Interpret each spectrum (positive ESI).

dict(spectrum="S1", precursor_mz=225.1486, precursor_charge="1+", data=[(69.0701,51,"C5H9+ loss of C8H12O3"),(85.0649,38,"C5H9O+ loss of C8H12O2"),(95.0492,37,"C6H7O+ loss of C7H14O2"),(99.0440,46,"C5H7O2+ loss of C8H14O"),(107.0856,100,"C8H11+ loss of C5H10O3"),(109.1014,43,"C8H13+ loss of C5H8O3"),(119.0857,42,"C9H11+ loss of C4H10O3"),(121.1011,51,"C9H13+ loss of C4H8O3"),(147.1170,88,"C11H15+ loss of C2H6O3"),(149.0963,38,"C10H13O+ loss of C3H8O2"),(149.1325,36,"C11H17+ loss of C2H4O3"),(165.1275,74,"C11H17O+ loss of C2H4O2"),(189.1277,40,"C13H17O+ loss of 2 H2O"),(207.1382,58,"C13H19O2+ loss of H2O")])
-> Ion C13H21O3+, likely [M+H]+ of C13H20O3; structure open. (p = 0.84). RT = 179 s

dict(spectrum="S2", precursor_mz=194.1176, precursor_charge="1+", data=[(58.0656,17,"C3H8N+ loss of C8H8O2"),(89.0599,2),(93.0698,3,"C7H9+ loss of C4H7NO2"),(107.0492,3,"C7H7O+ loss of C4H9NO"),(135.0441,54,"C8H7O2+ loss of C3H9N"),(135.1169,6,"C10H15+ loss of CHNO2"),(194.1176,100,"C11H16NO2+ precursor")])
-> Ion formula C11H16NO2+; adduct and structure open. (p = 1.00). RT = 213 s.
Chance of each structure for C11H16NO2 [M]+: (4-carboxyphenyl)methyl-trimethylazanium, C[N+](C)(C)Cc1ccc(C(=O)O)cc1: 0.30; other: 0.70

dict(spectrum="S3", precursor_mz=179.1067, precursor_charge="1+", data=[(56.9653,22),(73.0287,44,"C3H5O2+ loss of C8H10"),(91.0541,12,"C7H7+ loss of C4H8O2"),(95.0492,100,"C6H7O+ loss of C5H8O"),(95.0855,11,"C7H11+ loss of C4H4O2"),(97.9913,13),(105.0698,9,"C8H9+ loss of C3H6O2"),(119.0495,19,"C8H7O+ loss of C3H8O"),(119.0856,9,"C9H11+ loss of C2H4O2"),(133.1012,13,"C10H13+ loss of CH2O2"),(137.0962,30,"C9H13O+ loss of C2H2O"),(151.1118,23,"C10H15O+ loss of CO"),(161.0965,10,"C11H13O+ loss of H2O"),(179.1068,54,"C11H15O2+ precursor")])
-> Ion formula C11H15O2+; adduct and structure open. (p = 1.00). RT = 188 s

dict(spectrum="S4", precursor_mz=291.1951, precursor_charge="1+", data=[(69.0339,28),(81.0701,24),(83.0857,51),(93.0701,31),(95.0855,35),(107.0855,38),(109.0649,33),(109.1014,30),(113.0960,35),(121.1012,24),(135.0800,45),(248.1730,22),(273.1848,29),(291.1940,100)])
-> No confident match or formula. RT = 188 s

dict(spectrum="S5", precursor_mz=352.2484, precursor_charge="1+", data=[(81.0701,28,"C6H9+"),(95.0491,25,"C6H7O+"),(95.0854,23,"C7H11+"),(107.0855,28,"C8H11+"),(109.0649,30,"C7H9O+"),(109.1013,87,"C8H13+"),(121.1013,26,"C9H13+"),(123.0804,22,"C8H11O+"),(137.0964,21,"C9H13O+"),(145.1008,13,"C11H13+"),(147.0800,12,"C10H11O+"),(151.0758,27,"C9H11O2+"),(289.1795,24,"C18H25O3+ loss of C2H9NO"),(307.1907,100,"C18H27O4+ loss of C2H7N")])
-> Ion formula C20H34NO4+; adduct and structure open. (p = 1.00). RT = 172 s

dict(spectrum="S6", precursor_mz=263.1637, precursor_charge="1+", data=[(81.0700,6,"C6H9+ loss of C10H14O3"),(93.0698,6,"C7H9+ loss of C9H14O3"),(95.0491,6,"C6H7O+ loss of C10H16O2"),(95.0855,6,"C7H11+ loss of C9H12O3"),(107.0856,6,"C8H11+ loss of C8H12O3"),(109.0283,5,"C6H5O2+ loss of C10H18O"),(109.1012,6,"C8H13+ loss of C8H10O3"),(119.0854,7,"C9H11+ loss of C7H12O3"),(121.1012,10,"C9H13+ loss of C7H10O3"),(133.1012,6,"C10H13+ loss of C6H10O3"),(139.1116,11,"C9H15O+ loss of C7H8O2"),(213.1484,6,"C12H21O3+ loss of C4H2"),(245.1536,7,"C16H21O2+ loss of H2O"),(263.1639,100,"C16H23O3+ precursor")])
-> Ion formula C16H23O3+; adduct and structure open. (p = 1.00). RT = 172 s.
Chance of each structure for C16H24O4 [M+H-H2O]+: CC1CCCC=CC2CC(O)CC2C(O)C=CC(=O)O1: 0.30; other: 0.70

dict(spectrum="S7", precursor_mz=311.2212, precursor_charge="1+", data=[(81.0700,59,"C6H9+"),(95.0856,100,"C7H11+"),(97.0650,41,"C6H9O+"),(107.0857,38,"C8H11+"),(109.1012,86,"C8H13+"),(111.0807,42,"C7H11O+"),(113.0961,74,"C7H13O+ loss of C11H18O3"),(121.1011,46,"C9H13+ loss of C9H18O4"),(123.1168,57,"C9H15+ loss of C9H16O4"),(137.0965,38,"C9H13O+ loss of C9H18O3"),(141.0159,60),(155.1068,94,"C9H15O2+ loss of C9H16O2"),(275.2004,42,"C18H27O2+ loss of 2 H2O"),(293.2108,57,"C18H29O3+ loss of H2O")])
-> Ion formula C18H31O4+; adduct and structure open. Class: Fatty Acyls. (p = 1.00). RT = 200 s

dict(spectrum="S8", precursor_mz=336.2014, precursor_charge="1+", data=[(55.0547,18,"C4H7+"),(59.0496,10,"C3H7O+"),(69.0338,27,"C4H5O+"),(73.0651,8,"C4H9O+"),(83.0493,61,"C5H7O+"),(87.0441,21,"C4H7O2+"),(101.0598,60,"C5H9O2+"),(115.0754,100,"C6H11O2+"),(119.0703,14,"C5H11O3+"),(133.0860,16,"C6H13O3+"),(169.0860,12,"C9H13O3+ loss of C6H17NO4"),(187.0966,10,"C9H15O4+ loss of C6H15NO3"),(201.1122,8,"C10H17O4+ loss of C5H13NO3"),(219.1230,11,"C10H19O5+ loss of C5H11NO2")])
-> Ion C15H30NO7+, likely [M+NH4]+ of C15H26O7; structure open. (p = 1.00). RT = 194 s

dict(spectrum="S9", precursor_mz=197.1172, precursor_charge="1+", data=[(69.0702,4,"C5H9+ loss of C6H8O3"),(109.1013,100,"C8H13+ loss of C3H4O3"),(127.1118,20,"C8H15O+ loss of C3H2O2")])
-> Ion formula C11H17O3+; adduct and structure open. (p = 0.98). RT = 168 s

dict(spectrum="S10", precursor_mz=194.1177, precursor_charge="1+", data=[(58.0656,17,"C3H8N+ loss of C8H8O2"),(89.0598,4),(107.0492,3,"C7H7O+ loss of C4H9NO"),(135.0441,55,"C8H7O2+ loss of C3H9N"),(135.1166,3,"C10H15+ loss of CHNO2"),(153.0911,3,"C9H13O2+ loss of C2H3N"),(194.1177,100,"C11H16NO2+ precursor")])
-> Ion formula C11H16NO2+; adduct and structure open. (p = 1.00). RT = 163 s.
Chance of each structure for C11H16NO2 [M]+: (4-carboxyphenyl)methyl-trimethylazanium, C[N+](C)(C)Cc1ccc(C(=O)O)cc1: 0.30; other: 0.70

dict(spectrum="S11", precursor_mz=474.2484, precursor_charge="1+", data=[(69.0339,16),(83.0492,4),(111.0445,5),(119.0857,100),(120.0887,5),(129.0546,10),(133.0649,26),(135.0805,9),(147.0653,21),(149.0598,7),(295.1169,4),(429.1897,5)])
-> No annotation. RT = 209 s

dict(spectrum="S12", precursor_mz=277.2157, precursor_charge="1+", data=[(81.0702,35,"C6H9+ loss of C12H20O2"),(85.0650,22,"C5H9O+ loss of C13H20O"),(93.0699,50,"C7H9+ loss of C11H20O2"),(95.0854,29,"C7H11+ loss of C11H18O2"),(107.0857,23,"C8H11+ loss of C10H18O2"),(109.1012,21,"C8H13+ loss of C10H16O2"),(119.0855,22,"C9H11+ loss of C9H18O2"),(121.1013,100,"C9H13+ loss of C9H16O2"),(133.1011,20,"C10H13+ loss of C8H16O2"),(135.1169,24,"C10H15+ loss of C8H14O2"),(151.1120,37,"C10H15O+ loss of C8H14O"),(185.1324,20),(201.1641,24,"C15H21+ loss of C3H8O2"),(277.2151,64,"C18H29O2+ precursor")])
-> Ion formula C18H29O2+; adduct and structure open. (p = 1.00). RT = 236 s

dict(spectrum="S13", precursor_mz=295.2261, precursor_charge="1+", data=[(67.0546,43,"C5H7+"),(81.0700,68,"C6H9+"),(93.0700,49,"C7H9+"),(95.0856,74,"C7H11+"),(99.0442,52,"C5H7O2+ loss of C13H24O"),(107.0856,78,"C8H11+ loss of C10H20O3"),(109.1015,58,"C8H13+ loss of C10H18O3"),(121.1012,62,"C9H13+ loss of C9H18O3"),(133.1010,59,"C10H13+ loss of C8H18O3"),(135.1171,39,"C10H15+ loss of C8H16O3"),(149.1325,50,"C11H17+ loss of C7H14O3"),(151.1118,47,"C10H15O+ loss of C8H16O2"),(173.1325,49),(277.2163,100,"C18H29O2+ loss of H2O")])
-> Ion formula C18H31O3+; adduct and structure open. (p = 1.00). RT = 185 s

dict(spectrum="S14", precursor_mz=295.2264, precursor_charge="1+", data=[(67.0546,14,"C5H7+"),(81.0701,23,"C6H9+"),(93.0700,12,"C7H9+"),(95.0857,21,"C7H11+"),(107.0857,15,"C8H11+ loss of C10H20O3"),(109.1013,100,"C8H13+ loss of C10H18O3"),(121.1012,24,"C9H13+ loss of C9H18O3"),(123.0806,10,"C8H11O+ loss of C10H20O2"),(123.1169,32,"C9H15+ loss of C9H16O3"),(133.1013,21,"C10H13+ loss of C8H18O3"),(137.0963,12,"C9H13O+ loss of C9H18O2"),(149.0965,29,"C10H13O+ loss of C8H18O2"),(151.1120,26,"C10H15O+ loss of C8H16O2"),(277.2161,43,"C18H29O2+ loss of H2O")])
-> Ion formula C18H31O3+; adduct and structure open. (p = 1.00). RT = 199 s

dict(spectrum="S15", precursor_mz=291.1949, precursor_charge="1+", data=[(81.0700,26,"C6H9+"),(95.0857,35,"C7H11+ loss of C11H16O3"),(107.0854,39,"C8H11+ loss of C10H16O3"),(109.0646,22,"C7H9O+ loss of C11H18O2"),(109.1012,44,"C8H13+ loss of C10H14O3"),(111.0806,52,"C7H11O+ loss of C11H16O2"),(135.0805,22,"C9H11O+ loss of C9H16O2"),(151.0756,100,"C9H11O2+ loss of C9H16O"),(189.1274,37,"C13H17O+ loss of C5H10O2"),(207.1381,72,"C13H19O2+ loss of C5H8O"),(233.1537,99,"C15H21O2+ loss of C3H6O"),(250.1779,28),(273.1859,22,"C18H25O2+ loss of H2O"),(291.1957,84,"C18H27O3+ precursor")])
-> Ion formula C18H27O3+; adduct and structure open. (p = 0.99). RT = 200 s

dict(spectrum="S16", precursor_mz=341.1574, precursor_charge="1+", data=[(81.0699,4,"C6H9+"),(93.0699,3,"C7H9+"),(95.0856,3,"C7H11+"),(109.1010,3,"C8H13+"),(123.0414,4,"C5H8NaO2+"),(141.0524,8,"C5H10NaO3+"),(223.0943,28,"C10H16NaO4+ loss of C5H10O3"),(241.1047,57,"C10H18NaO5+ loss of C5H8O2"),(242.1083,3),(341.1574,100,"C15H26NaO7+ precursor")])
-> Ion C15H26NaO7+, likely [M+Na]+ of C15H26O7; structure open. (p = 0.94). RT = 181 s

dict(spectrum="S17", precursor_mz=295.2262, precursor_charge="1+", data=[(81.0701,48,"C6H9+"),(93.0700,32,"C7H9+"),(95.0492,35,"C6H7O+"),(95.0856,84,"C7H11+"),(107.0857,36,"C8H11+ loss of C10H20O3"),(109.1013,34,"C8H13+ loss of C10H18O3"),(113.0962,60),(119.0856,31,"C9H11+ loss of C9H20O3"),(121.1013,100,"C9H13+ loss of C9H18O3"),(133.1013,41,"C10H13+ loss of C8H18O3"),(201.1638,38,"C15H21+ loss of C3H10O3"),(259.2054,58,"C18H27O+ loss of 2 H2O"),(277.2156,71,"C18H29O2+ loss of H2O"),(295.2262,86,"C18H31O3+ precursor")])
-> Level 3: related to the [M+H]+ ion of Androstane-3,17-diol, CC12CCC3C(CCC4CC(O)CCC43C)C1CCC2O, with +O -CH2 (+1.9793 Da). Likely C18H30O3, observed as [M+H]+. The link is tentative. RT = 212 s

dict(spectrum="S18", precursor_mz=201.1121, precursor_charge="1+", data=[(55.0547,22,"C4H7+ loss of C6H10O4"),(83.0493,100,"C5H7O+ loss of C5H10O3"),(101.0598,28,"C5H9O2+ loss of C5H8O2")])
-> Ion formula C10H17O4+; adduct and structure open. (p = 1.00). RT = 166 s

dict(spectrum="S19", precursor_mz=295.2262, precursor_charge="1+", data=[(67.0546,45,"C5H7+"),(69.0702,44,"C5H9+"),(71.0858,34,"C5H11+"),(81.0701,66,"C6H9+"),(83.0857,31,"C6H11+"),(93.0699,41,"C7H9+"),(95.0856,63,"C7H11+"),(105.0699,32,"C8H9+ loss of C10H22O3"),(107.0858,39,"C8H11+ loss of C10H20O3"),(109.1011,42,"C8H13+ loss of C10H18O3"),(121.1013,35,"C9H13+ loss of C9H18O3"),(221.1539,100,"C14H21O2+ loss of C4H10O"),(277.2156,75,"C18H29O2+ loss of H2O"),(295.2258,38,"C18H31O3+ precursor")])
-> Ion formula C18H31O3+; adduct and structure open. (p = 1.00). RT = 237 s

dict(spectrum="S20", precursor_mz=323.2206, precursor_charge="1+", data=[(67.0545,11,"C5H7+"),(69.0702,13,"C5H9+"),(81.0701,33,"C6H9+"),(93.0699,15,"C7H9+"),(95.0856,34,"C7H11+"),(107.0858,20,"C8H11+"),(109.1012,14,"C8H13+"),(111.0206,11),(121.1013,33,"C9H13+"),(123.1167,15,"C9H15+"),(135.0802,13,"C9H11O+ loss of C10H20O3"),(139.1117,11),(291.1962,11),(323.2202,100,"C19H31O4+ precursor")])
-> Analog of 5-(1,2,4a,5-tetramethyl-7-oxo-3,4,8,8a-tetrahydro-2H-naphthalen-1-yl)-3-methylpentanoic acid (CC1=CC(=O)CC2C1(C)CCC(C)C2(C)CCC(C)CC(=O)O); mass difference +1.9793, +O -CH2. Formula C19H30O4, [M+H]+. The scaffold is a hypothesis. RT = 238 s

dict(spectrum="S21", precursor_mz=335.2204, precursor_charge="1+", data=[(81.0700,17,"C6H9+"),(83.0495,12,"C5H7O+"),(93.0702,10,"C7H9+"),(95.0857,13,"C7H11+"),(99.0442,10,"C5H7O2+"),(107.0858,11,"C8H11+"),(109.1012,18,"C8H13+"),(119.0860,11,"C9H11+"),(121.1013,15,"C9H13+"),(133.1017,11,"C10H13+"),(135.0808,11,"C9H11O+"),(147.1173,11,"C11H15+ loss of C9H16O4"),(317.2119,12),(335.2202,100,"C20H31O4+ precursor")])
-> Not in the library, but it fragments like 5-(1,2,4a,5-tetramethyl-7-oxo-3,4,8,8a-tetrahydro-2H-naphthalen-1-yl)-3-methylpentanoic acid (CC1=CC(=O)CC2C1(C)CCC(C)C2(C)CCC(C)CC(=O)O) offset by +13.9793 = +O -H2. So [M+H]+ of C20H30O4. The formula is firmer than the structure. RT = 189 s

dict(spectrum="S22", precursor_mz=249.1479, precursor_charge="1+", data=[(83.0857,13,"C6H11+ loss of C9H10O3"),(95.0492,72,"C6H7O+ loss of C9H14O2"),(107.0856,13,"C8H11+ loss of C7H10O3"),(111.0807,13,"C7H11O+ loss of C8H10O2"),(119.0855,10,"C9H11+ loss of C6H10O3"),(121.1013,10,"C9H13+ loss of C6H8O3"),(135.0805,10,"C9H11O+ loss of C6H10O2"),(162.0428,16),(165.0910,14,"C10H13O2+ loss of C5H8O"),(189.1272,12,"C13H17O+ loss of C2H4O2"),(193.0860,10,"C11H13O3+ loss of C4H8"),(207.1382,14,"C13H19O2+ loss of C2H2O"),(231.1376,15,"C15H19O2+ loss of H2O"),(249.1481,100,"C15H21O3+ precursor")])
-> Ion formula C15H21O3+; adduct and structure open. (p = 1.00). RT = 170 s

dict(spectrum="S23", precursor_mz=272.1853, precursor_charge="1+", data=[(95.0856,7,"C7H11+ loss of C7H15NO4"),(109.1013,13,"C8H13+ loss of C6H13NO4"),(121.1012,6,"C9H13+ loss of C5H13NO4"),(137.0962,4,"C9H13O+ loss of C5H13NO3"),(139.0755,6,"C8H11O2+ loss of C6H15NO2"),(149.1326,6,"C11H17+ loss of C3H9NO4"),(151.1480,5,"C11H19+ loss of C3H7NO4"),(195.1381,100,"C12H19O2+ loss of C2H7NO2"),(196.1416,4),(255.1590,54,"C14H23O4+ loss of NH3")])
-> Ion formula C14H26NO4+; adduct and structure open. (p = 1.00). RT = 203 s

dict(spectrum="S24", precursor_mz=211.1329, precursor_charge="1+", data=[(69.0702,9,"C5H9+ loss of C7H10O3"),(75.0443,10,"C3H7O2+ loss of C9H12O"),(81.0700,8,"C6H9+ loss of C6H10O3"),(95.0492,29,"C6H7O+ loss of C6H12O2"),(95.0856,14,"C7H11+ loss of C5H8O3"),(109.1013,18,"C8H13+ loss of C4H6O3"),(119.0856,9,"C9H11+ loss of C3H8O3"),(123.1169,100,"C9H15+ loss of C3H4O3"),(133.1012,17,"C10H13+ loss of C2H6O3"),(137.0961,27,"C9H13O+ loss of C3H6O2"),(139.0754,10,"C8H11O2+ loss of C4H8O"),(151.1118,14,"C10H15O+ loss of C2H4O2"),(175.1483,14),(179.1068,51,"C11H15O2+ loss of CH4O")])
-> Ion formula C12H19O3+; adduct and structure open. (p = 1.00). RT = 168 s

dict(spectrum="S25", precursor_mz=191.1431, precursor_charge="1+", data=[(71.0495,47,"C4H7O+ loss of C9H12"),(85.0649,22,"C5H9O+ loss of C8H10"),(105.0700,24,"C8H9+ loss of C5H10O"),(107.0857,49,"C8H11+ loss of C5H8O"),(109.0649,17,"C7H9O+ loss of C6H10"),(109.1013,57,"C8H13+ loss of C5H6O"),(121.1012,73,"C9H13+ loss of C4H6O"),(123.0805,43,"C8H11O+ loss of C5H8"),(131.0856,40,"C10H11+ loss of C3H8O"),(133.1012,50,"C10H13+ loss of C3H6O"),(135.0805,30,"C9H11O+ loss of C4H8"),(147.1170,26,"C11H15+ loss of C2H4O"),(173.1327,59,"C13H17+ loss of H2O"),(191.1430,100,"C13H19O+ precursor")])
-> Ion formula C13H19O+; adduct and structure open. (p = 1.00). RT = 172 s

dict(spectrum="S26", precursor_mz=235.1331, precursor_charge="1+", data=[(81.0700,7,"C6H9+ loss of C8H10O3"),(95.0856,7,"C7H11+ loss of C7H8O3"),(105.0698,6,"C8H9+ loss of C6H10O3"),(107.0854,8,"C8H11+ loss of C6H8O3"),(109.0647,6,"C7H9O+ loss of C7H10O2"),(123.0806,11,"C8H11O+ loss of C6H8O2"),(133.1013,5,"C10H13+ loss of C4H6O3"),(135.1170,6,"C10H15+ loss of C4H4O3"),(147.1168,8,"C11H15+ loss of C3H4O3"),(151.0755,100,"C9H11O2+ loss of C5H8O"),(177.0912,8,"C11H13O2+ loss of C3H6O"),(193.1226,6,"C12H17O2+ loss of C2H2O"),(217.1956,5),(235.1331,75,"C14H19O3+ precursor")])
-> Ion formula C14H19O3+; adduct and structure open. (p = 1.00). RT = 179 s

dict(spectrum="S27", precursor_mz=194.1177, precursor_charge="1+", data=[(58.0656,16,"C3H8N+ loss of C8H8O2"),(81.0701,3,"C6H9+ loss of C5H7NO2"),(89.0598,4),(93.0699,6,"C7H9+ loss of C4H7NO2"),(105.0700,3,"C8H9+ loss of C3H7NO2"),(107.0856,8,"C8H11+ loss of C3H5NO2"),(119.0854,4,"C9H11+ loss of C2H5NO2"),(133.1012,9,"C10H13+ loss of CH3NO2"),(135.0441,51,"C8H7O2+ loss of C3H9N"),(135.1169,26,"C10H15+ loss of CHNO2"),(136.1204,4),(153.0911,12,"C9H13O2+ loss of C2H3N"),(175.1483,10),(194.1176,100,"C11H16NO2+ precursor")])
-> Ion formula C11H16NO2+; adduct and structure open. (p = 1.00). RT = 174 s.
Chance of each structure for C11H16NO2 [M]+: (4-carboxyphenyl)methyl-trimethylazanium, C[N+](C)(C)Cc1ccc(C(=O)O)cc1: 0.30; other: 0.70

dict(spectrum="S28", precursor_mz=327.1411, precursor_charge="1+", data=[(127.0367,3,"C4H8NaO3+"),(209.0786,9,"C9H14NaO4+ loss of C5H10O3"),(213.0735,10,"C8H14NaO5+ loss of C6H10O2"),(223.0943,32,"C10H16NaO4+ loss of C4H8O3"),(224.0978,1),(227.0893,11,"C9H16NaO5+ loss of C5H8O2"),(327.1413,100,"C14H24NaO7+ precursor")])
-> Ion C14H24NaO7+, likely [M+Na]+ of C14H24O7; structure open. (p = 0.97). RT = 177 s.
Chance of each structure for C14H24O7 [M+Na]+: CCOC(=O)CC(C)OC(=O)CC(C)OC(=O)CC(C)O: 0.23; 6-[4-(4-hydroxybutanoyloxy)butanoyloxy]hexanoic acid, O=C(O)CCCCCOC(=O)CCCOC(=O)CCCO: 0.03; other: 0.74

dict(spectrum="S29", precursor_mz=219.1228, precursor_charge="1+", data=[(55.0547,58,"C4H7+ loss of C6H12O5"),(59.0496,43,"C3H7O+ loss of C7H12O4"),(69.0338,6,"C4H5O+ loss of C6H14O4"),(73.0651,41,"C4H9O+ loss of C6H10O4"),(83.0493,23,"C5H7O+ loss of C5H12O4"),(87.0442,68,"C4H7O2+ loss of C6H12O3"),(101.0598,47,"C5H9O2+ loss of C5H10O3"),(105.0547,9,"C4H9O3+ loss of C6H10O2"),(115.0754,100,"C6H11O2+ loss of C4H8O3"),(119.0703,17,"C5H11O3+ loss of C5H8O2"),(133.0858,6,"C6H13O3+ loss of C4H6O2")])
-> Ion formula C10H19O5+; adduct and structure open. (p = 0.99). RT = 176 s

dict(spectrum="S30", precursor_mz=267.1952, precursor_charge="1+", data=[(81.0699,47,"C6H9+ loss of C10H18O3"),(85.0649,41,"C5H9O+ loss of C11H18O2"),(95.0858,40,"C7H11+ loss of C9H16O3"),(107.0855,37,"C8H11+ loss of C8H16O3"),(109.1014,42,"C8H13+ loss of C8H14O3"),(119.0854,40,"C9H11+ loss of C7H16O3"),(121.1011,34,"C9H13+ loss of C7H14O3"),(123.0440,46,"C7H7O2+ loss of C9H20O"),(133.1013,35,"C10H13+ loss of C6H14O3"),(151.1119,55,"C10H15O+ loss of C6H12O2"),(193.1226,82,"C12H17O2+ loss of C4H10O"),(249.1849,69,"C16H25O2+ loss of H2O"),(253.1430,38),(267.1953,100,"C16H27O3+ precursor")])
-> Ion C16H27O3+, likely [M+H]+ of C16H26O3; structure open. (p = 0.86). RT = 205 s

dict(spectrum="S31", precursor_mz=263.1640, precursor_charge="1+", data=[(81.0701,3),(119.0856,7,"C9H11+ loss of C7H12O3"),(133.1012,6,"C10H13+ loss of C6H10O3"),(135.0805,4),(147.0805,11,"C10H11O+ loss of C6H12O2"),(159.1170,5,"C12H15+ loss of C4H8O3"),(161.0962,10,"C11H13O+ loss of C5H10O2"),(163.0755,3),(185.1326,4,"C14H17+ loss of C2H6O3"),(189.0911,8,"C12H13O2+ loss of C4H10O"),(203.1432,8,"C14H19O+ loss of C2H4O2"),(207.1018,10,"C12H15O3+ loss of C4H8"),(245.1537,6,"C16H21O2+ loss of H2O"),(263.1641,100,"C16H23O3+ precursor")])
-> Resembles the [M+H]+ spectrum of Terrecyclic Acid (C=C1C(=O)CC2C3CCC(C(=O)O)C12CC3(C)C, m/z 249.1485); the precursor differs by +CH2. So [M+H]+ of C16H22O3. The scaffold is a hypothesis. RT = 196 s

dict(spectrum="S32", precursor_mz=115.0753, precursor_charge="1+", data=[(55.0547,100,"C4H7+ loss of C2H4O2"),(73.0651,90,"C4H9O+ loss of C2H2O"),(83.0493,20,"C5H7O+ loss of CH4O"),(115.0754,28,"C6H11O2+ precursor")])
-> Ion formula C6H11O2+; adduct and structure open. (p = 1.00). RT = 165 s

dict(spectrum="S33", precursor_mz=179.1066, precursor_charge="1+", data=[(56.9653,13),(73.0287,18,"C3H5O2+ loss of C8H10"),(95.0492,100,"C6H7O+ loss of C5H8O"),(95.0856,13,"C7H11+ loss of C4H4O2"),(105.0702,6,"C8H9+ loss of C3H6O2"),(119.0492,12,"C8H7O+ loss of C3H8O"),(119.0857,6,"C9H11+ loss of C2H4O2"),(121.0652,7,"C8H9O+ loss of C3H6O"),(133.1013,14,"C10H13+ loss of CH2O2"),(137.0963,32,"C9H13O+ loss of C2H2O"),(147.0442,30),(151.1123,9,"C10H15O+ loss of CO"),(161.0965,15,"C11H13O+ loss of H2O"),(179.1068,41,"C11H15O2+ precursor")])
-> Ion formula C11H15O2+; adduct and structure open. (p = 1.00). RT = 168 s

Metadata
Source given for the study: environmental samples
MS platform: Q Exactive
Preparation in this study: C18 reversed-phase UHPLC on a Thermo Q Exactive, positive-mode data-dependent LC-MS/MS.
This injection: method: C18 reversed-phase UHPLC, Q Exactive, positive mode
Project: EMP 500 Metabolomics
Repository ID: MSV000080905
